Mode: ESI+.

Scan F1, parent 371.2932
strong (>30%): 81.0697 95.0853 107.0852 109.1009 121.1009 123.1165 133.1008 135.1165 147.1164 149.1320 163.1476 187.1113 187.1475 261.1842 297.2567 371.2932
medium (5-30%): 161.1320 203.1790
Fragment formulas: 297.2567 C22H33+, 149.1320 C11H17+, 95.0853 C7H11+, 81.0697 C6H9+. Ion formula C25H39O2+; adduct and structure open. RT = 448 s

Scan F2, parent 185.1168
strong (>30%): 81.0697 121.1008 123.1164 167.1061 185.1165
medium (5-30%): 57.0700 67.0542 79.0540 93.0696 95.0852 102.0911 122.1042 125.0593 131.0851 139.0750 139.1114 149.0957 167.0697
Fragments: 167.1061 C10H15O2+, 123.1164 C9H15+, 81.0697 C6H9+, 67.0542 C5H7+. Likely formula C10H16O3 ([M+H]+, ion C10H17O3+). RT = 446 s

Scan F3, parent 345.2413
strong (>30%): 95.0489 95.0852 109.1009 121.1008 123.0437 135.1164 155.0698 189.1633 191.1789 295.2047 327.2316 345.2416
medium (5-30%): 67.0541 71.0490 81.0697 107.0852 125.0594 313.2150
Assigned ions: 155.0698 C8H11O3+, 123.0437 C7H7O2+, 109.1009 C8H13+, 95.0489 C6H7O+. Ion formula C22H33O3+; adduct and structure open. Class: Prenol lipids. RT = 450 s

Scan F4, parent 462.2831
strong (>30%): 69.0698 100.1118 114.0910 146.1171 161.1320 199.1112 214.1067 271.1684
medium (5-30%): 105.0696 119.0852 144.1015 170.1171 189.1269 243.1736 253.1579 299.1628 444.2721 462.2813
Fragment formulas: 214.1067 C10H16NO4+, 146.1171 C7H16NO2+, 100.1118 C6H14N+. Ion formula C26H40NO6+; adduct and structure open. RT = 447 s

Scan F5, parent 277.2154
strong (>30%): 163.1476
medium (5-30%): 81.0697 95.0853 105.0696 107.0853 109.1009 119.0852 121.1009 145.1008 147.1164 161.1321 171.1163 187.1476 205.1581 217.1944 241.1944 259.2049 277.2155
Peaks explained: 217.1944 C16H25+, 163.1476 C12H19+, 161.1321 C12H17+, 107.0853 C8H11+, 95.0853 C7H11+, 81.0697 C6H9+. Ion formula C18H29O2+; adduct and structure open. RT = 444 s

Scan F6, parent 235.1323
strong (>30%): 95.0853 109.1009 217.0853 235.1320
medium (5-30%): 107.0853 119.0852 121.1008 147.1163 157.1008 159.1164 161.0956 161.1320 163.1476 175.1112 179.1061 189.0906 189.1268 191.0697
Main product ions: 109.1009 C8H13+, 95.0853 C7H11+. Ion formula C14H19O3+; adduct and structure open. RT = 450 s

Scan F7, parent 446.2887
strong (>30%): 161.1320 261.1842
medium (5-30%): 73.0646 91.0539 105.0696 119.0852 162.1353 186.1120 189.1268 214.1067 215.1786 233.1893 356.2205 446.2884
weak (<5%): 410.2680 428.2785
Main product ions: 261.1842 C17H25O2+, 214.1067 C10H16NO4+, 189.1268 C13H17O+, 161.1320 C12H17+, 119.0852 C9H11+, 105.0696 C8H9+. Likely formula C26H39NO5 ([M+H]+, ion C26H40NO5+). RT = 450 s

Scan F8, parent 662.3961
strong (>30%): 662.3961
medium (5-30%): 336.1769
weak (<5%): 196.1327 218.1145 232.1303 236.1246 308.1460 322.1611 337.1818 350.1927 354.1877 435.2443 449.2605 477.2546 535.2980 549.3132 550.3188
Fragments: 549.3132 C27H46N2NaO8+, 350.1927 C17H29NNaO5+, 336.1769 C16H27NNaO5+, 218.1145 C11H17NNaO2+. Likely formula C33H57N3O9 ([M+Na]+, ion C33H57N3NaO9+). Class: Peptidomimetics. RT = 445 s.
Chance of each structure for C33H57N3O9 [M+Na]+: 0.30 Enniatin B, CC(C)C1OC(=O)C(C(C)C)N(C)C(=O)C(C(C)C)OC(=O)C(C(C)C)N(C)C(=O)C(C(C)C)OC(=O)C(C(C)C)N(C)C1=O; 0.07 CCC(C)C1OC(=O)C(C(C)C)N(C)C(=O)C(C(C)C)OC(=O)C(C(C)C)N(C)C(=O)C(C(C)C)OC(=O)C(C(C)C)NC1=O; 0.07 CCC(C)C1OC(=O)C(C(C)C)N(C)C(=O)C(C(C)C)OC(=O)C(C(C)C)NC(=O)C(C(C)C)OC(=O)C(C(C)C)N(C)C1=O; 0.03 CCC(C)C1OC(=O)C(C(C)C)N(C)C(=O)C(C(C)C)OC(=O)C(C(C)C)N(C)C(=O)C(C(C)C)OC(=O)C(CC)N(C)C1=O (in silico); 0.53 other

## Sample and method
Species: Alternaria
Acquired on: Q Exactive
Preparation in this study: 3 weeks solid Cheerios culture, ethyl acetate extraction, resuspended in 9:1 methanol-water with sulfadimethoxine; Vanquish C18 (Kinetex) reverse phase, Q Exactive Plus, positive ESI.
Extract: ethyl acetate
Material: fungal culture extract
Time: 3 weeks
Method: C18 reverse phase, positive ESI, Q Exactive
Title: Chemical and Genetic Fungal Diversity
